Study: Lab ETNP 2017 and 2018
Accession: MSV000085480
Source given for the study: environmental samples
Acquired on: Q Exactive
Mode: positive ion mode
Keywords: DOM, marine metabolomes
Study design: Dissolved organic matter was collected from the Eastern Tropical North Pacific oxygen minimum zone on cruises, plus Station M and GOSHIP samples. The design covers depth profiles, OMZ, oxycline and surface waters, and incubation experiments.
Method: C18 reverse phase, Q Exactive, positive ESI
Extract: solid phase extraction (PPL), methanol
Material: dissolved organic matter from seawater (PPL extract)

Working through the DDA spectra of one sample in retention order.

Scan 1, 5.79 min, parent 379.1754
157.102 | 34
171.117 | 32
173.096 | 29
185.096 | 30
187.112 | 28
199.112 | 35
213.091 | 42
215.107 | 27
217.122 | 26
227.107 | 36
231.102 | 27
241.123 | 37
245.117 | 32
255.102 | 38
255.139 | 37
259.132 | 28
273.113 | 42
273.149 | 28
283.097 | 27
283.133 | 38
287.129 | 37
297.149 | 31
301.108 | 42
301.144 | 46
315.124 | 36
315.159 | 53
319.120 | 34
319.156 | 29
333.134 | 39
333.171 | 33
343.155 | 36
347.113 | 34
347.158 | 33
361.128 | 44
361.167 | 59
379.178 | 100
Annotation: Ion formula C20H27O7+; adduct and structure open. Estimated probability 1.00.
Peaks: 379.178: precursor; 361.167: C20H25O6+; 343.155: C20H23O5+; 333.171: C19H25O5+; 333.134: C18H21O6+; 319.156: C18H23O5+; 315.159: C19H23O4+; 315.124: C18H19O5+; 301.144: C18H21O4+; 301.108: C17H17O5+; 297.149: C19H21O3+; 287.129: C17H19O4+; 283.133: C18H19O3+; 283.097: C17H15O4+; 273.149: C17H21O3+; 273.113: C16H17O4+; 255.139: C17H19O2+; 245.117: C15H17O3+; 241.123: C16H17O2+; 231.102: C14H15O3+; 227.107: C15H15O2+; 217.122: C14H17O2+; 215.107: C14H15O2+; 213.091: C14H13O2+; 199.112: C14H15O+; 187.112: C13H15O+; 185.096: C13H13O+; 173.096: C12H13O+; 171.117: C13H15+; 157.102: C12H13+

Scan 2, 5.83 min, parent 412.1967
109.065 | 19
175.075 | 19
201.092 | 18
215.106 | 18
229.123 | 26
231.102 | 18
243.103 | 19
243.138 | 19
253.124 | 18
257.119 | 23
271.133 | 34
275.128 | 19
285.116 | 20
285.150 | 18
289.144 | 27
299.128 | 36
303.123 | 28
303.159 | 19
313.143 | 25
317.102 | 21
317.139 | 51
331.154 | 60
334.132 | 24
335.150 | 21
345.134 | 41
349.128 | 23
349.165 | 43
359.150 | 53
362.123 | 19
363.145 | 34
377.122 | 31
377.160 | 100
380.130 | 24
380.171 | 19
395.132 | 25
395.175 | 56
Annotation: C20H30NO8+; most likely C20H26O8 as [M+NH4]+. No structure assigned. Estimated probability 0.97.
Peaks: 380.171: C19H26NO7+; 377.160: C20H25O7+; 363.145: C19H23O7+; 359.150: C20H23O6+; 349.165: C19H25O6+; 349.128: C18H21O7+; 345.134: C19H21O6+; 335.150: C18H23O6+; 331.154: C19H23O5+; 317.139: C18H21O5+; 317.102: C17H17O6+; 313.143: C19H21O4+; 303.159: C18H23O4+; 303.123: C17H19O5+; 299.128: C18H19O4+; 289.144: C17H21O4+; 285.150: C18H21O3+; 275.128: C16H19O4+; 271.133: C17H19O3+; 243.138: C16H19O2+; 231.102: C14H15O3+; 229.123: C15H17O2+; 215.106: C14H15O2+; 201.092: C13H13O2+; 175.075: C11H11O2+; 109.065: C7H9O+

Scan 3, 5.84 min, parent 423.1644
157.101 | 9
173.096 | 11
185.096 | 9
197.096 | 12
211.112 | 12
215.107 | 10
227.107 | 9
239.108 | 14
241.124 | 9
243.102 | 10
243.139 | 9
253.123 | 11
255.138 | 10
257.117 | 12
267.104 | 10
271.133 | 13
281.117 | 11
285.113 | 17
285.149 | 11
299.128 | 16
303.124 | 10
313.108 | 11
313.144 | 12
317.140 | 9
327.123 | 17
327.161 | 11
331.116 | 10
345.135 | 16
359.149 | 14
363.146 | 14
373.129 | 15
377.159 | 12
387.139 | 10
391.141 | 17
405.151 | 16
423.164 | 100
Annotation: Ion formula C21H27O9+; adduct and structure open. Estimated probability 1.00.
Peaks: 423.164: precursor; 377.159: C20H25O7+; 373.129: C20H21O7+; 363.146: C19H23O7+; 359.149: C20H23O6+; 345.135: C19H21O6+; 327.161: C20H23O4+; 327.123: C19H19O5+; 317.140: C18H21O5+; 313.144: C19H21O4+; 313.108: C18H17O5+; 303.124: C17H19O5+; 299.128: C18H19O4+; 285.149: C18H21O3+; 285.113: C17H17O4+; 281.117: C18H17O3+; 271.133: C17H19O3+; 257.117: C16H17O3+; 255.138: C17H19O2+; 253.123: C17H17O2+; 243.139: C16H19O2+; 243.102: C15H15O3+; 241.124: C16H17O2+; 239.108: C16H15O2+; 227.107: C15H15O2+; 215.107: C14H15O2+; 211.112: C15H15O+; 197.096: C14H13O+; 185.096: C13H13O+; 173.096: C12H13O+; 157.101: C12H13+

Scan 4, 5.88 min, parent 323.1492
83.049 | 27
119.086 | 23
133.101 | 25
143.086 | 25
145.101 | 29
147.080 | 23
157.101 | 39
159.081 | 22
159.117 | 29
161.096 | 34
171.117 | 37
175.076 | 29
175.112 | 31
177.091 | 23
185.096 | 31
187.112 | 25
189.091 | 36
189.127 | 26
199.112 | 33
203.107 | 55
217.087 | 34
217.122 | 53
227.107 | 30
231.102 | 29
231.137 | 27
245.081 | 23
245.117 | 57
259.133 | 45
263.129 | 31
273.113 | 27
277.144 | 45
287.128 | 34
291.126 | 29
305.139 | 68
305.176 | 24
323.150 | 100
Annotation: Ion formula C17H23O6+; adduct and structure open. Estimated probability 1.00.
Peaks: 323.150: precursor; 305.139: C17H21O5+; 287.128: C17H19O4+; 277.144: C16H21O4+; 273.113: C16H17O4+; 259.133: C16H19O3+; 245.117: C15H17O3+; 245.081: C14H13O4+; 231.102: C14H15O3+; 227.107: C15H15O2+; 217.122: C14H17O2+; 217.087: C13H13O3+; 203.107: C13H15O2+; 199.112: C14H15O+; 189.127: C13H17O+; 189.091: C12H13O2+; 187.112: C13H15O+; 185.096: C13H13O+; 177.091: C11H13O2+; 175.112: C12H15O+; 175.076: C11H11O2+; 171.117: C13H15+; 161.096: C11H13O+; 159.117: C12H15+; 159.081: C11H11O+; 157.101: C12H13+; 147.080: C10H11O+; 145.101: C11H13+; 143.086: C11H11+; 133.101: C10H13+; 119.086: C9H11+; 83.049: C5H7O+

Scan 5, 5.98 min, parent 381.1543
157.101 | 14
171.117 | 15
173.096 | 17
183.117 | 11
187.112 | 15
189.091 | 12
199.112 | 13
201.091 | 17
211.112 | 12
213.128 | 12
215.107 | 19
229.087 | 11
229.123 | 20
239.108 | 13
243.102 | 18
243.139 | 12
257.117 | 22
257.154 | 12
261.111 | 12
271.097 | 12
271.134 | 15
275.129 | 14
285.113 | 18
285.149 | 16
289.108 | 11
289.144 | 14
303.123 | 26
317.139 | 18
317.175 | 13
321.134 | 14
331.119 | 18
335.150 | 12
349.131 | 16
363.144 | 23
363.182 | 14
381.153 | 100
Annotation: Ion formula C19H25O8+; adduct and structure open. Estimated probability 1.00.
Peaks: 381.153: precursor; 363.144: C19H23O7+; 335.150: C18H23O6+; 331.119: C18H19O6+; 321.134: C17H21O6+; 317.139: C18H21O5+; 303.123: C17H19O5+; 289.144: C17H21O4+; 289.108: C16H17O5+; 285.149: C18H21O3+; 285.113: C17H17O4+; 275.129: C16H19O4+; 271.134: C17H19O3+; 271.097: C16H15O4+; 257.154: C17H21O2+; 257.117: C16H17O3+; 243.139: C16H19O2+; 243.102: C15H15O3+; 239.108: C16H15O2+; 229.123: C15H17O2+; 229.087: C14H13O3+; 215.107: C14H15O2+; 213.128: C15H17O+; 211.112: C15H15O+; 201.091: C13H13O2+; 199.112: C14H15O+; 189.091: C12H13O2+; 187.112: C13H15O+; 183.117: C14H15+; 173.096: C12H13O+; 171.117: C13H15+; 157.101: C12H13+

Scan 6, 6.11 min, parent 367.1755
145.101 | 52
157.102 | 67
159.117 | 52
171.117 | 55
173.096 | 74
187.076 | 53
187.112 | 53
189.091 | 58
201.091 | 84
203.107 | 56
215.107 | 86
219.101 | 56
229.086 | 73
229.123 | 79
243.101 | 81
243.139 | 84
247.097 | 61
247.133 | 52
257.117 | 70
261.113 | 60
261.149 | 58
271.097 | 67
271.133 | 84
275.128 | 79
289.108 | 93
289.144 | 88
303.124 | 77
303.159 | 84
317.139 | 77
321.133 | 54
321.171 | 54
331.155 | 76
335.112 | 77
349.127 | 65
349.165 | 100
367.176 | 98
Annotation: Ion formula C19H27O7+; adduct and structure open. Estimated probability 0.99.
Peaks: 367.176: precursor; 349.165: C19H25O6+; 331.155: C19H23O5+; 321.171: C18H25O5+; 321.133: C17H21O6+; 317.139: C18H21O5+; 303.159: C18H23O4+; 303.124: C17H19O5+; 289.144: C17H21O4+; 289.108: C16H17O5+; 275.128: C16H19O4+; 271.133: C17H19O3+; 271.097: C16H15O4+; 261.149: C16H21O3+; 261.113: C15H17O4+; 257.117: C16H17O3+; 247.133: C15H19O3+; 247.097: C14H15O4+; 243.139: C16H19O2+; 229.123: C15H17O2+; 219.101: C13H15O3+; 215.107: C14H15O2+; 203.107: C13H15O2+; 201.091: C13H13O2+; 189.091: C12H13O2+; 187.112: C13H15O+; 187.076: C12H11O2+; 173.096: C12H13O+; 171.117: C13H15+; 159.117: C12H15+; 157.102: C12H13+; 145.101: C11H13+

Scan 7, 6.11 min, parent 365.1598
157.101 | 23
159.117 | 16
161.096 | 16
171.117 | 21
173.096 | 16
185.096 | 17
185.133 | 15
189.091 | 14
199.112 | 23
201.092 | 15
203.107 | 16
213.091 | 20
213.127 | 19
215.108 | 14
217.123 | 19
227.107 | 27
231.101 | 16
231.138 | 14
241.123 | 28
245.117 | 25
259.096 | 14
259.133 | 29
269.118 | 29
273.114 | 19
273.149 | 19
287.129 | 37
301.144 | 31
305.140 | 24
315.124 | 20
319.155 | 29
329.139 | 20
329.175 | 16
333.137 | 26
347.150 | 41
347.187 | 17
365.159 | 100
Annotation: Ion formula C19H25O7+; adduct and structure open. Estimated probability 1.00.
Peaks: 365.159: precursor; 347.150: C19H23O6+; 329.139: C19H21O5+; 319.155: C18H23O5+; 315.124: C18H19O5+; 305.140: C17H21O5+; 301.144: C18H21O4+; 287.129: C17H19O4+; 273.149: C17H21O3+; 269.118: C17H17O3+; 259.133: C16H19O3+; 259.096: C15H15O4+; 245.117: C15H17O3+; 241.123: C16H17O2+; 231.138: C15H19O2+; 231.101: C14H15O3+; 227.107: C15H15O2+; 217.123: C14H17O2+; 215.108: C14H15O2+; 213.127: C15H17O+; 213.091: C14H13O2+; 203.107: C13H15O2+; 201.092: C13H13O2+; 199.112: C14H15O+; 189.091: C12H13O2+; 185.133: C14H17+; 185.096: C13H13O+; 173.096: C12H13O+; 171.117: C13H15+; 161.096: C11H13O+; 159.117: C12H15+; 157.101: C12H13+

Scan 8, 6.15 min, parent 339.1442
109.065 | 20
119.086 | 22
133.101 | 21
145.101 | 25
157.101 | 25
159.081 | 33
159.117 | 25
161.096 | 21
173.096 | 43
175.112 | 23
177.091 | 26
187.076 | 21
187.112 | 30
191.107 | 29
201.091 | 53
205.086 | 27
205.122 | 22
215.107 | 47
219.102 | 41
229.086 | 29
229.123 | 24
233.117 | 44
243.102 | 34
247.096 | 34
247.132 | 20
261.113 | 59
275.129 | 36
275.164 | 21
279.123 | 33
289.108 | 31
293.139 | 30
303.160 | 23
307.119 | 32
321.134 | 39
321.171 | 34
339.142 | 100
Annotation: No confident match or formula.

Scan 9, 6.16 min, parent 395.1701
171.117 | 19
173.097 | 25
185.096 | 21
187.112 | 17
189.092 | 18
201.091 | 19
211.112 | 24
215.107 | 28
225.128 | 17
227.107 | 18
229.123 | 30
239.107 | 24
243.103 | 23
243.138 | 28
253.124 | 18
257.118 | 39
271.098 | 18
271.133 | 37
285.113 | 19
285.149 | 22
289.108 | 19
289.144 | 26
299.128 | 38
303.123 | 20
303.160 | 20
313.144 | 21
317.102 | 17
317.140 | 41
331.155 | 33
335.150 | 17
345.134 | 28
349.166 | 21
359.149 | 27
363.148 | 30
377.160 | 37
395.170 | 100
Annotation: Ion formula C20H27O8+; adduct and structure open. Estimated probability 1.00.
Peaks: 395.170: precursor; 377.160: C20H25O7+; 359.149: C20H23O6+; 349.166: C19H25O6+; 345.134: C19H21O6+; 335.150: C18H23O6+; 331.155: C19H23O5+; 317.140: C18H21O5+; 317.102: C17H17O6+; 313.144: C19H21O4+; 303.160: C18H23O4+; 303.123: C17H19O5+; 299.128: C18H19O4+; 289.144: C17H21O4+; 289.108: C16H17O5+; 285.149: C18H21O3+; 285.113: C17H17O4+; 271.133: C17H19O3+; 257.118: C16H17O3+; 253.124: C17H17O2+; 243.138: C16H19O2+; 243.103: C15H15O3+; 229.123: C15H17O2+; 227.107: C15H15O2+; 225.128: C16H17O+; 215.107: C14H15O2+; 211.112: C15H15O+; 201.091: C13H13O2+; 189.092: C12H13O2+; 187.112: C13H15O+; 185.096: C13H13O+; 173.097: C12H13O+; 171.117: C13H15+

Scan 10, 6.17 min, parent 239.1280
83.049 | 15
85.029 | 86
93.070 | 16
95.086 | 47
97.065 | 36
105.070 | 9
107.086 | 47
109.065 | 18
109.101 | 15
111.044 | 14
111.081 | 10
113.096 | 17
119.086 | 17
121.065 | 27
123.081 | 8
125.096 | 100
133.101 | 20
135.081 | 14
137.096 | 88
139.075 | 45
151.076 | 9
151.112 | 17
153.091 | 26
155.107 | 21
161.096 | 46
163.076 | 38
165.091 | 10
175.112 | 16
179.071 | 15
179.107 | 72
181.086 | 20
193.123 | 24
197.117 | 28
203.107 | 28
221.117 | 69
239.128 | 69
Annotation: C13H19O4+; most likely C13H18O4 as [M+H]+. No structure assigned. Estimated probability 0.96.
Peaks: 239.128: precursor; 221.117: C13H17O3+; 203.107: C13H15O2+; 197.117: C11H17O3+; 193.123: C12H17O2+; 181.086: C10H13O3+; 179.107: C11H15O2+; 179.071: C10H11O3+; 175.112: C12H15O+; 165.091: C10H13O2+; 163.076: C10H11O2+; 161.096: C11H13O+; 155.107: C9H15O2+; 153.091: C9H13O2+; 151.112: C10H15O+; 151.076: C9H11O2+; 139.075: C8H11O2+; 137.096: C9H13O+; 135.081: C9H11O+; 133.101: C10H13+; 125.096: C8H13O+; 123.081: C8H11O+; 121.065: C8H9O+; 119.086: C9H11+; 113.096: C7H13O+; 111.081: C7H11O+; 111.044: C6H7O2+; 109.101: C8H13+; 109.065: C7H9O+; 107.086: C8H11+; 105.070: C8H9+; 97.065: C6H9O+; 95.086: C7H11+; 93.070: C7H9+; 85.029: C4H5O2+; 83.049: C5H7O+

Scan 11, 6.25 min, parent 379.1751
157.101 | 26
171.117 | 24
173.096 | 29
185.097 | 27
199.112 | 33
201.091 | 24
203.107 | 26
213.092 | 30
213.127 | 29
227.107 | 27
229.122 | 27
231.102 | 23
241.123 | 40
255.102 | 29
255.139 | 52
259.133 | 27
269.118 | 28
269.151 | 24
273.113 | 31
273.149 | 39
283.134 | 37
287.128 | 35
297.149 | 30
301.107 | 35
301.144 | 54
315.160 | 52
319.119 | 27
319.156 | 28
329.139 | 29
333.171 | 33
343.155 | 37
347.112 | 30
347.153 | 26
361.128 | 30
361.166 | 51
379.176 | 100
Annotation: C20H27O7+; most likely C20H26O7 as [M+H]+. No structure assigned. Estimated probability 0.88.
Peaks: 379.176: precursor; 361.166: C20H25O6+; 343.155: C20H23O5+; 333.171: C19H25O5+; 329.139: C19H21O5+; 319.119: C17H19O6+; 315.160: C19H23O4+; 301.144: C18H21O4+; 301.107: C17H17O5+; 297.149: C19H21O3+; 287.128: C17H19O4+; 283.134: C18H19O3+; 273.149: C17H21O3+; 273.113: C16H17O4+; 269.118: C17H17O3+; 259.133: C16H19O3+; 255.139: C17H19O2+; 241.123: C16H17O2+; 231.102: C14H15O3+; 229.122: C15H17O2+; 227.107: C15H15O2+; 213.127: C15H17O+; 213.092: C14H13O2+; 203.107: C13H15O2+; 201.091: C13H13O2+; 199.112: C14H15O+; 185.097: C13H13O+; 173.096: C12H13O+; 171.117: C13H15+; 157.101: C12H13+

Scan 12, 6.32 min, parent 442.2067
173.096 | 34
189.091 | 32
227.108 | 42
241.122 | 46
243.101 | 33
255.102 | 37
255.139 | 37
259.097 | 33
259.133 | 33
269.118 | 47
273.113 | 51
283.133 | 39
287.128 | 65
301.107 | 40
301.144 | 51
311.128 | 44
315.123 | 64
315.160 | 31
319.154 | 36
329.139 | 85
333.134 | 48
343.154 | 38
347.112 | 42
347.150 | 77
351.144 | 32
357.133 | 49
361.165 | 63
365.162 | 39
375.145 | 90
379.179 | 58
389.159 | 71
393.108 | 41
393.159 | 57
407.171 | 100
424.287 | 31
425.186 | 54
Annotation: C21H32NO9+; most likely C21H28O9 as [M+NH4]+. No structure assigned. Estimated probability 0.97.
Peaks: 407.171: C21H27O8+; 389.159: C21H25O7+; 375.145: C20H23O7+; 361.165: C20H25O6+; 357.133: C20H21O6+; 351.144: C18H23O7+; 347.150: C19H23O6+; 347.112: C18H19O7+; 343.154: C20H23O5+; 333.134: C18H21O6+; 329.139: C19H21O5+; 319.154: C18H23O5+; 315.160: C19H23O4+; 315.123: C18H19O5+; 311.128: C19H19O4+; 301.144: C18H21O4+; 283.133: C18H19O3+; 259.133: C16H19O3+; 241.122: C16H17O2+; 227.108: C15H15O2+; 189.091: C12H13O2+; 173.096: C12H13O+

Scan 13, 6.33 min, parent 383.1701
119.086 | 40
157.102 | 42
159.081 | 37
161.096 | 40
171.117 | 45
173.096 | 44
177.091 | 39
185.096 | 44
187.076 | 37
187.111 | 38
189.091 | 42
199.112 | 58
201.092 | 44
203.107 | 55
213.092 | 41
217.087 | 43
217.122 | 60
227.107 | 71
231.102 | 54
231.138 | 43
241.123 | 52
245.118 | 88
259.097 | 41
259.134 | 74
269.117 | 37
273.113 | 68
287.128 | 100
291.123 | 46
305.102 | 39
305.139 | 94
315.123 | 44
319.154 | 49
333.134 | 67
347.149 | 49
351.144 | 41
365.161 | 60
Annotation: Ion formula C19H27O8+; adduct and structure open. Estimated probability 1.00.
Peaks: 365.161: C19H25O7+; 351.144: C18H23O7+; 347.149: C19H23O6+; 333.134: C18H21O6+; 319.154: C18H23O5+; 315.123: C18H19O5+; 305.139: C17H21O5+; 305.102: C16H17O6+; 291.123: C16H19O5+; 287.128: C17H19O4+; 273.113: C16H17O4+; 269.117: C17H17O3+; 259.134: C16H19O3+; 245.118: C15H17O3+; 241.123: C16H17O2+; 231.138: C15H19O2+; 231.102: C14H15O3+; 217.122: C14H17O2+; 217.087: C13H13O3+; 203.107: C13H15O2+; 201.092: C13H13O2+; 199.112: C14H15O+; 189.091: C12H13O2+; 187.111: C13H15O+; 187.076: C12H11O2+; 185.096: C13H13O+; 177.091: C11H13O2+; 173.096: C12H13O+; 171.117: C13H15+; 161.096: C11H13O+; 159.081: C11H11O+; 157.102: C12H13+; 119.086: C9H11+

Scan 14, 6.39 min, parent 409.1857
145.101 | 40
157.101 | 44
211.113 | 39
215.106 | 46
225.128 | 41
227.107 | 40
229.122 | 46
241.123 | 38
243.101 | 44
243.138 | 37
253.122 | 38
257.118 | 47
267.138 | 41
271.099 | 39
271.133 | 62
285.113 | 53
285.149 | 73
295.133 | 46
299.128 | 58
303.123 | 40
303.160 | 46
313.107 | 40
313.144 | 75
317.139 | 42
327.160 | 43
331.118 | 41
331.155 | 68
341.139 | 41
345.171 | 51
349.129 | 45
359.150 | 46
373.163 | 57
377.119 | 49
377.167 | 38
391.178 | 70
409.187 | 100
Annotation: C21H29O8+; most likely C21H28O8 as [M+H]+. No structure assigned. Estimated probability 0.93.
Peaks: 409.187: precursor; 359.150: C20H23O6+; 349.129: C18H21O7+; 345.171: C20H25O5+; 341.139: C20H21O5+; 331.155: C19H23O5+; 331.118: C18H19O6+; 327.160: C20H23O4+; 317.139: C18H21O5+; 313.144: C19H21O4+; 313.107: C18H17O5+; 303.160: C18H23O4+; 303.123: C17H19O5+; 299.128: C18H19O4+; 295.133: C19H19O3+; 285.149: C18H21O3+; 271.133: C17H19O3+; 267.138: C18H19O2+; 257.118: C16H17O3+; 243.138: C16H19O2+; 243.101: C15H15O3+; 241.123: C16H17O2+; 229.122: C15H17O2+; 227.107: C15H15O2+; 225.128: C16H17O+; 215.106: C14H15O2+; 211.113: C15H15O+; 157.101: C12H13+; 145.101: C11H13+

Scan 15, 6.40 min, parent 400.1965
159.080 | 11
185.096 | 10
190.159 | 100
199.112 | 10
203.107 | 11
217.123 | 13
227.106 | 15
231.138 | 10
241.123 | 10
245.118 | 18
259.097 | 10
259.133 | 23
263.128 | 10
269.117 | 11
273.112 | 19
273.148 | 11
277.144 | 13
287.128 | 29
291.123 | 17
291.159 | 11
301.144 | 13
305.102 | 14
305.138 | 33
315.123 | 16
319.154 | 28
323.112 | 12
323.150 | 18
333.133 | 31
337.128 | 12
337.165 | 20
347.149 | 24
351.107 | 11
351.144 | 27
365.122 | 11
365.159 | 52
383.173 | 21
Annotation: Ion formula C19H30NO8+; adduct and structure open. Estimated probability 1.00.
Peaks: 365.159: C19H25O7+; 351.144: C18H23O7+; 347.149: C19H23O6+; 337.165: C18H25O6+; 337.128: C17H21O7+; 333.133: C18H21O6+; 323.150: C17H23O6+; 323.112: C16H19O7+; 319.154: C18H23O5+; 315.123: C18H19O5+; 305.138: C17H21O5+; 305.102: C16H17O6+; 301.144: C18H21O4+; 291.159: C17H23O4+; 291.123: C16H19O5+; 287.128: C17H19O4+; 277.144: C16H21O4+; 273.148: C17H21O3+; 273.112: C16H17O4+; 269.117: C17H17O3+; 263.128: C15H19O4+; 259.133: C16H19O3+; 241.123: C16H17O2+; 231.138: C15H19O2+; 217.123: C14H17O2+; 203.107: C13H15O2+; 199.112: C14H15O+; 190.159: C13H20N+; 185.096: C13H13O+; 159.080: C11H11O+

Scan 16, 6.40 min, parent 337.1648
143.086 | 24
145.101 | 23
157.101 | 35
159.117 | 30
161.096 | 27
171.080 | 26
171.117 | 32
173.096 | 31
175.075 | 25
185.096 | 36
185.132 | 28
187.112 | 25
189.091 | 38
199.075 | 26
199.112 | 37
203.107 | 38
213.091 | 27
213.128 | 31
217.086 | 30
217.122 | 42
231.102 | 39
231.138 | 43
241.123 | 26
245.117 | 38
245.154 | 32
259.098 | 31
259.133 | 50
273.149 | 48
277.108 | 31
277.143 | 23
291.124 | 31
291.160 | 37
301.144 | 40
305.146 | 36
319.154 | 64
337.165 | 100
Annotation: Ion formula C18H25O6+; adduct and structure open. Estimated probability 1.00.
Peaks: 337.165: precursor; 319.154: C18H23O5+; 301.144: C18H21O4+; 291.160: C17H23O4+; 291.124: C16H19O5+; 277.143: C16H21O4+; 277.108: C15H17O5+; 273.149: C17H21O3+; 259.133: C16H19O3+; 259.098: C15H15O4+; 245.154: C16H21O2+; 245.117: C15H17O3+; 241.123: C16H17O2+; 231.138: C15H19O2+; 231.102: C14H15O3+; 217.122: C14H17O2+; 217.086: C13H13O3+; 213.128: C15H17O+; 203.107: C13H15O2+; 199.112: C14H15O+; 189.091: C12H13O2+; 187.112: C13H15O+; 185.132: C14H17+; 185.096: C13H13O+; 175.075: C11H11O2+; 173.096: C12H13O+; 171.117: C13H15+; 171.080: C12H11O+; 161.096: C11H13O+; 159.117: C12H15+; 157.101: C12H13+; 145.101: C11H13+; 143.086: C11H11+

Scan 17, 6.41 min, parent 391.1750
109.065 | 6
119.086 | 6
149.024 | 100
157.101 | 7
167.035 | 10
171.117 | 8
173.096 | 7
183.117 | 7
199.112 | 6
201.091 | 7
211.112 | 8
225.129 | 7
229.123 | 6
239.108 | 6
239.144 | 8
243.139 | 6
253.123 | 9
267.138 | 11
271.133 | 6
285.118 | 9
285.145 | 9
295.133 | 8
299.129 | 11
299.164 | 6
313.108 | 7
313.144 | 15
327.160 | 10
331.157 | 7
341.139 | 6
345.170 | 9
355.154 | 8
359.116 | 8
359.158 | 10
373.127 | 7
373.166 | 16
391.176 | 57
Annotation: Ion formula C21H27O7+; adduct and structure open. Estimated probability 1.00.
Peaks: 391.176: precursor; 373.166: C21H25O6+; 355.154: C21H23O5+; 345.170: C20H25O5+; 341.139: C20H21O5+; 327.160: C20H23O4+; 313.144: C19H21O4+; 313.108: C18H17O5+; 299.164: C19H23O3+; 299.129: C18H19O4+; 295.133: C19H19O3+; 271.133: C17H19O3+; 267.138: C18H19O2+; 253.123: C17H17O2+; 243.139: C16H19O2+; 239.144: C17H19O+; 239.108: C16H15O2+; 229.123: C15H17O2+; 225.129: C16H17O+; 211.112: C15H15O+; 201.091: C13H13O2+; 199.112: C14H15O+; 183.117: C14H15+; 173.096: C12H13O+; 171.117: C13H15+; 167.035: C8H7O4+; 157.101: C12H13+; 149.024: C8H5O3+; 119.086: C9H11+; 109.065: C7H9O+

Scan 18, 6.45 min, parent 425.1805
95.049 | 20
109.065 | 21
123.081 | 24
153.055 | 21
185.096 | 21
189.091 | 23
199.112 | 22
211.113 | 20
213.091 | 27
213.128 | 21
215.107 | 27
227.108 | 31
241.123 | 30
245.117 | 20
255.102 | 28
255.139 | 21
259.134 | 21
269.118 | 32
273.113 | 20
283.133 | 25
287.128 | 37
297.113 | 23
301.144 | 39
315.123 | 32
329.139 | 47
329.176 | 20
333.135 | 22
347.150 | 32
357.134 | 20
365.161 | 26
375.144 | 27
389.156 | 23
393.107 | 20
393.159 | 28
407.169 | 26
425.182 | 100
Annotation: Ion formula C21H29O9+; adduct and structure open. Estimated probability 1.00.
Peaks: 425.182: precursor; 375.144: C20H23O7+; 365.161: C19H25O7+; 357.134: C20H21O6+; 347.150: C19H23O6+; 333.135: C18H21O6+; 329.176: C20H25O4+; 329.139: C19H21O5+; 315.123: C18H19O5+; 301.144: C18H21O4+; 297.113: C18H17O4+; 287.128: C17H19O4+; 283.133: C18H19O3+; 273.113: C16H17O4+; 259.134: C16H19O3+; 255.139: C17H19O2+; 245.117: C15H17O3+; 241.123: C16H17O2+; 227.108: C15H15O2+; 215.107: C14H15O2+; 213.128: C15H17O+; 213.091: C14H13O2+; 211.113: C15H15O+; 199.112: C14H15O+; 189.091: C12H13O2+; 185.096: C13H13O+; 153.055: C8H9O3+; 123.081: C8H11O+; 109.065: C7H9O+; 95.049: C6H7O+
